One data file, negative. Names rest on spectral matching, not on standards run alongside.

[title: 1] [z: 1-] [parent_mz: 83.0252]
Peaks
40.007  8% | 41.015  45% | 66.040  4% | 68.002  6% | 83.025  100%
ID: Likely formula C3H4N2O ([M-H]-, ion C3H3N2O-). It comes off at 575 s. Energy setting: 77.
Structure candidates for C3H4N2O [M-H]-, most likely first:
- N-cyanoacetamide, CC(=O)NC#N (0.43)
- none of these (0.57)
Peak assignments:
- 83.025 = precursor
- 68.002 = C2N2O-•

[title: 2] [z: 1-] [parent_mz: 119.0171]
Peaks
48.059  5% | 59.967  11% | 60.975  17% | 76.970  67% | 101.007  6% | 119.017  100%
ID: Ion formula probably C4H7O2S-. It comes off at 577 s. Energy setting: 77.
Peak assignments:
- 119.017 = precursor
- 101.007 = C4H5OS- loss of H2O
- 76.970 = CHO2S- loss of C3H6
- 60.975 = CHOS- loss of C3H6O

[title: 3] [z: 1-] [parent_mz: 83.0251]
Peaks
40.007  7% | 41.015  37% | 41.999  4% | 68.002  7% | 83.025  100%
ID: Likely formula C3H4N2O ([M-H]-, ion C3H3N2O-). It comes off at 582 s. Energy setting: 77.
Structure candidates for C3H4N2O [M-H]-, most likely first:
- N-cyanoacetamide, CC(=O)NC#N (0.43)
- none of these (0.57)
Peak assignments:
- 83.025 = precursor
- 68.002 = C2N2O-•
- 41.999 = CNO- loss of C2H3N

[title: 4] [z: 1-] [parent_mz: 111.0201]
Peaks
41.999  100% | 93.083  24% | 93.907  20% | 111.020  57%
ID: The ion is C4H3N2O2-. It comes off at 586 s. Energy setting: 77.
Peak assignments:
- 111.020 = precursor
- 41.999 = CNO- loss of C3H3NO

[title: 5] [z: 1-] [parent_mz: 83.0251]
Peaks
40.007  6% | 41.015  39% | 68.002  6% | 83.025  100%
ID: Likely formula C3H4N2O ([M-H]-, ion C3H3N2O-). It comes off at 586 s. Energy setting: 77.
Structure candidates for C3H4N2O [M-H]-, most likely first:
- N-cyanoacetamide, CC(=O)NC#N (0.43)
- none of these (0.57)
Peak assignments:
- 83.025 = precursor
- 68.002 = C2N2O-•

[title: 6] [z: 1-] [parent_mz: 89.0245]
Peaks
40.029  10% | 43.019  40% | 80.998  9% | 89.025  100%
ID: The ion is C3H5O3-. It comes off at 589 s. Energy setting: 77.
Peak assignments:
- 89.025 = precursor
- 43.019 = C2H3O- loss of CH2O2

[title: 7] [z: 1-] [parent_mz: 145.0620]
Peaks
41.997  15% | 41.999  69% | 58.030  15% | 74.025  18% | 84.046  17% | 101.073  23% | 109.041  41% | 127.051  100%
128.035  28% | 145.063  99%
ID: [M-H]- of C5H10N2O3. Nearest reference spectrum Glutamine, NC(=O)CCC(N)C(=O)O; the fit is partial, so an isomer is as likely. Ambiguous: Ala-gly (CC(N)C(=O)NCC(=O)O) fits too. Belongs to Carboxylic acids and derivatives. It comes off at 589 s. Energy setting: 77.
Peak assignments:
- 145.063 = precursor
- 128.035 = C5H6NO3- loss of NH3
- 127.051 = C5H7N2O2- loss of H2O
- 109.041 = C5H5N2O- loss of 2 H2O
- 101.073 = C4H9N2O- loss of CO2
- 84.046 = C4H6NO- loss of CH3NO2
- 74.025 = C2H4NO2- loss of C3H5NO

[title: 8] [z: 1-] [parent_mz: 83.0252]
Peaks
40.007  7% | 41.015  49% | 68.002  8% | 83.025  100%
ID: Likely formula C3H4N2O ([M-H]-, ion C3H3N2O-). It comes off at 590 s. Energy setting: 77.
Structure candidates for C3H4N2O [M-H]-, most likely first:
- N-cyanoacetamide, CC(=O)NC#N (0.43)
- none of these (0.57)
Peak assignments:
- 83.025 = precursor
- 68.002 = C2N2O-•

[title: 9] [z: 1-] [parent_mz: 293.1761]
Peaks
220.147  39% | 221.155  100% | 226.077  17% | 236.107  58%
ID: Likely formula C17H26O4 ([M-H]-, ion C17H25O4-). It comes off at 594 s. Energy setting: 77.
Structure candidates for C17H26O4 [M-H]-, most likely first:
- CC(C)(C)C1=CC(O)(CCC(=O)O)C=C(C(C)(C)C)C1=O (0.36)
- CCOC(=O)C1=CC(O)(C(C)(C)C)C(=O)C(C(C)(C)C)=C1 (0.04)
- (3,5-ditert-butyl-4-hydroxyphenyl) 3-hydroxypropanoate, CC(C)(C)c1cc(OC(=O)CCO)cc(C(C)(C)C)c1O (0.04)
- none of these (0.56)
Peak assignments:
- 236.107 = C13H16O4-•
- 221.155 = C14H21O2- loss of C3H4O2
- 220.147 = C14H20O2-•

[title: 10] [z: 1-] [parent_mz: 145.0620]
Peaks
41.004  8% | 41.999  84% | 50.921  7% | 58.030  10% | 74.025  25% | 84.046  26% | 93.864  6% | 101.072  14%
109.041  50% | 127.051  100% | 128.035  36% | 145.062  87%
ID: C5H10N2O3, seen as [M-H]-. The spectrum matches Glutamine, OC(=O)C(N)CCC(N)=O (MSI level 2). The spectrum does not separate it from Ala-gly (CC(N)C(=O)NCC(=O)O). It comes off at 595 s. Energy setting: 77.
Peak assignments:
- 145.062 = precursor
- 128.035 = C5H6NO3- loss of NH3
- 127.051 = C5H7N2O2- loss of H2O
- 109.041 = C5H5N2O- loss of 2 H2O
- 101.072 = C4H9N2O- loss of CO2
- 84.046 = C4H6NO- loss of CH3NO2
- 74.025 = C2H4NO2- loss of C3H5NO
- 58.030 = C2H4NO- loss of C3H5NO2
- 41.999 = CNO- loss of C4H9NO2

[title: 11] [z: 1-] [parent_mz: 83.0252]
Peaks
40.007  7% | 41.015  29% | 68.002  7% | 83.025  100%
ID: Likely formula C3H4N2O ([M-H]-, ion C3H3N2O-). It comes off at 597 s. Energy setting: 77.
Structure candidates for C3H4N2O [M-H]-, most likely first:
- N-cyanoacetamide, CC(=O)NC#N (0.43)
- none of these (0.57)
Peak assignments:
- 83.025 = precursor
- 68.002 = C2N2O-•

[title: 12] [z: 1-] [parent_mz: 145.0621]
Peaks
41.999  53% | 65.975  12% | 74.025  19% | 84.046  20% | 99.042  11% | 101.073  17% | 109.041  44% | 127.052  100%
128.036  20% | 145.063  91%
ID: Glutamine, C5H10N2O3, [M-H]-, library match (level 2). SMILES NC(=O)CCC(N)C(=O)O The isomer Ala-gly (CC(N)C(=O)NCC(=O)O) fits about as well. It comes off at 599 s. Energy setting: 77.
Peak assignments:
- 145.063 = precursor
- 128.036 = C5H6NO3- loss of NH3
- 127.052 = C5H7N2O2- loss of H2O
- 109.041 = C5H5N2O- loss of 2 H2O
- 101.073 = C4H9N2O- loss of CO2
- 84.046 = C4H6NO- loss of CH3NO2
- 74.025 = C2H4NO2- loss of C3H5NO

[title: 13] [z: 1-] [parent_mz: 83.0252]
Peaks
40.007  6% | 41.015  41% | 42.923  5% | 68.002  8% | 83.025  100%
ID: Likely formula C3H4N2O ([M-H]-, ion C3H3N2O-). It comes off at 600 s. Energy setting: 77.
Structure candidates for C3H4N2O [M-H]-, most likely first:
- N-cyanoacetamide, CC(=O)NC#N (0.43)
- none of these (0.57)
Peak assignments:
- 83.025 = precursor
- 68.002 = C2N2O-•

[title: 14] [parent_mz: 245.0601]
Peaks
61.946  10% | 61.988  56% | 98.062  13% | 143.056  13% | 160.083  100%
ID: Unknown. It comes off at 600 s. Energy setting: 77.

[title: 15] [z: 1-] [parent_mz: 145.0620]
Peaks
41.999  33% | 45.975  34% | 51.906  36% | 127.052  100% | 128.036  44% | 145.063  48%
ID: Likely formula C5H10N2O3 ([M-H]-, ion C5H9N2O3-). It comes off at 602 s. Energy setting: 77.
Structure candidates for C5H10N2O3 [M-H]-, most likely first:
- Glutamine, NC(=O)CCC(N)C(=O)O (0.36)
- Ala-gly, CC(N)C(=O)NCC(=O)O (0.22)
- none of these (0.42)
Peak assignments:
- 145.063 = precursor
- 128.036 = C5H6NO3- loss of NH3
- 127.052 = C5H7N2O2- loss of H2O
- 41.999 = CNO- loss of C4H9NO2

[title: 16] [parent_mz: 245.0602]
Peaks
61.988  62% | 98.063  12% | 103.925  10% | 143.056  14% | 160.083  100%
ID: Unassigned. It comes off at 604 s. Energy setting: 77.

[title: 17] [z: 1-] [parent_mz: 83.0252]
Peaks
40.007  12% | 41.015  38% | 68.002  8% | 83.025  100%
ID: Likely formula C3H4N2O ([M-H]-, ion C3H3N2O-). It comes off at 608 s. Energy setting: 77.
Structure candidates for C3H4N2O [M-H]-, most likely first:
- N-cyanoacetamide, CC(=O)NC#N (0.43)
- none of these (0.57)
Peak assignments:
- 83.025 = precursor
- 68.002 = C2N2O-•

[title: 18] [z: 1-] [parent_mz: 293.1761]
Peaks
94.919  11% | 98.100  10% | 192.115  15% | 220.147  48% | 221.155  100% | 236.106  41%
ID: The ion is best explained as C17H25O4-. It comes off at 609 s. Energy setting: 77.
Peak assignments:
- 236.106 = C13H16O4-•
- 221.155 = C14H21O2- loss of C3H4O2
- 220.147 = C14H20O2-•
- 192.115 = C12H16O2-•

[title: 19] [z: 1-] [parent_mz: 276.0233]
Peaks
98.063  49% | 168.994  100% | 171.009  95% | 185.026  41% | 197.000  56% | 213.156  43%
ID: Unassigned. It comes off at 614 s. Energy setting: 77.

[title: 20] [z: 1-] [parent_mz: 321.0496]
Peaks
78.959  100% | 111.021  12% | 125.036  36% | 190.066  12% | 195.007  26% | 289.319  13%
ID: The ion is C10H14N2O8P-. It comes off at 616 s. Energy setting: 77.
Peak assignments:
- 195.007 = C5H8O6P- loss of C5H6N2O2
- 125.036 = C5H5N2O2- loss of C5H9O6P
- 111.021 = C2H8O3P-
- 78.959 = O3P-

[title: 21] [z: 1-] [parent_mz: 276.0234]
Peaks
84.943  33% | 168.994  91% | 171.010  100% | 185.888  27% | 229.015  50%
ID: No confident match or formula. It comes off at 618 s. Energy setting: 77.

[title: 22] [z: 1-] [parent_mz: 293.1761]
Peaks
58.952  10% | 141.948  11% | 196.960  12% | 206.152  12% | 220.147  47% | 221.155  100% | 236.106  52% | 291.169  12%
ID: Best formula C15H22O2 as [M+CH3COO]-; not identified further. It comes off at 621 s. Energy setting: 77.
Peak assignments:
- 236.106 = C13H16O4-•
- 221.155 = C14H21O2- loss of C3H4O2
- 220.147 = C14H20O2-•

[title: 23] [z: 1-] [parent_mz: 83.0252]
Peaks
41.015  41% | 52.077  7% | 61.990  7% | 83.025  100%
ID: The ion is C3H3N2O-. It comes off at 626 s. Energy setting: 77.

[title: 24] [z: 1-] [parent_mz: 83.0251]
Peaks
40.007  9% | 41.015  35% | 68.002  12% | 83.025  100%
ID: Likely formula C3H4N2O ([M-H]-, ion C3H3N2O-). It comes off at 630 s. Energy setting: 77.
Structure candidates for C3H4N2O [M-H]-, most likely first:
- N-cyanoacetamide, CC(=O)NC#N (0.43)
- none of these (0.57)
Peak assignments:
- 83.025 = precursor
- 68.002 = C2N2O-•

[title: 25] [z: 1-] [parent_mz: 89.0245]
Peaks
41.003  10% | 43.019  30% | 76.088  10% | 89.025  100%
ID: The ion is C3H5O3-. It comes off at 634 s. Energy setting: 77.
Peak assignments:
- 89.025 = precursor
- 43.019 = C2H3O- loss of CH2O2
- 41.003 = C2HO- loss of CH4O2

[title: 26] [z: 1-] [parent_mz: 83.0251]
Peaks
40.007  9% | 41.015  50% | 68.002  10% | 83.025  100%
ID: Likely formula C3H4N2O ([M-H]-, ion C3H3N2O-). It comes off at 634 s. Energy setting: 77.
Structure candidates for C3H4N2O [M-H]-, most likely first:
- N-cyanoacetamide, CC(=O)NC#N (0.43)
- none of these (0.57)
Peak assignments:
- 83.025 = precursor
- 68.002 = C2N2O-•

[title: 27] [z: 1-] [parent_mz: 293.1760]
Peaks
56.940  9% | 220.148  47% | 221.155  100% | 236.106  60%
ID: Likely formula C17H26O4 ([M-H]-, ion C17H25O4-). It comes off at 636 s. Energy setting: 77.
Structure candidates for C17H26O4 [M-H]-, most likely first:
- CC(C)(C)C1=CC(O)(CCC(=O)O)C=C(C(C)(C)C)C1=O (0.36)
- CCOC(=O)C1=CC(O)(C(C)(C)C)C(=O)C(C(C)(C)C)=C1 (0.04)
- (3,5-ditert-butyl-4-hydroxyphenyl) 3-hydroxypropanoate, CC(C)(C)c1cc(OC(=O)CCO)cc(C(C)(C)C)c1O (0.04)
- none of these (0.56)
Peak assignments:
- 236.106 = C13H16O4-•
- 221.155 = C14H21O2- loss of C3H4O2
- 220.148 = C14H20O2-•

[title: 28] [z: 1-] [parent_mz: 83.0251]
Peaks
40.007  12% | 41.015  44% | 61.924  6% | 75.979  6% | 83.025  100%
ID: The ion is C3H3N2O-. It comes off at 638 s. Energy setting: 77.
Structure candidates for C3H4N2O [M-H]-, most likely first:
- 1,3-Dihydroimidazol-2-one, O=c1[nH]cc[nH]1 (0.28)
- 4H-1,3-oxazol-5-imine, N=C1CN=CO1 (0.05)
- Cyanoacetamide, N#CCC(N)=O (0.04)
- none of these (0.63)

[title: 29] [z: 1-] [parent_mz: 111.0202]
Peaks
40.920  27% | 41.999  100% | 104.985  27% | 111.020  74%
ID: The ion is C4H3N2O2-. It comes off at 645 s. Energy setting: 77.
Peak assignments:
- 111.020 = precursor
- 41.999 = CNO- loss of C3H3NO

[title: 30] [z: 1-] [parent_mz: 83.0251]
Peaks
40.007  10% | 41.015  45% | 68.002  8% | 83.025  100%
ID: Likely formula C3H4N2O ([M-H]-, ion C3H3N2O-). It comes off at 649 s. Energy setting: 77.
Structure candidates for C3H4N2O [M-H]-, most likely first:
- N-cyanoacetamide, CC(=O)NC#N (0.43)
- none of these (0.57)
Peak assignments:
- 83.025 = precursor
- 68.002 = C2N2O-•

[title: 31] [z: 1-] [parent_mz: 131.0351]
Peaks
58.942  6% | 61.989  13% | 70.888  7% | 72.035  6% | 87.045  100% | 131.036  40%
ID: The ion is C5H7O4-. It comes off at 649 s. Energy setting: 77.
Peak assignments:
- 131.036 = precursor
- 87.045 = C4H7O2- loss of CO2

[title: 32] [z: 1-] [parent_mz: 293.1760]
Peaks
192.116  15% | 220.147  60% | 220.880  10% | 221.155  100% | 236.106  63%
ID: The ion is best explained as C17H25O4-. It comes off at 651 s. Energy setting: 77.
Peak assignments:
- 236.106 = C13H16O4-•
- 221.155 = C14H21O2- loss of C3H4O2
- 220.147 = C14H20O2-•
- 192.116 = C12H16O2-•

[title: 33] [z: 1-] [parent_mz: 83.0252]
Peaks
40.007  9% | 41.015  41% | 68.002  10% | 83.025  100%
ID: Likely formula C3H4N2O ([M-H]-, ion C3H3N2O-). It comes off at 653 s. Energy setting: 77.
Structure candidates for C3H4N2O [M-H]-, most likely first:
- N-cyanoacetamide, CC(=O)NC#N (0.43)
- none of these (0.57)
Peak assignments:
- 83.025 = precursor
- 68.002 = C2N2O-•

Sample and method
Organism: Escherichia coli
Acquired on: Thermo Orbitrap Exploris 240
Time: 0 h
Dose: 4x MIC
Strain: clinical isolate
Material: bacterial cell pellet
Title: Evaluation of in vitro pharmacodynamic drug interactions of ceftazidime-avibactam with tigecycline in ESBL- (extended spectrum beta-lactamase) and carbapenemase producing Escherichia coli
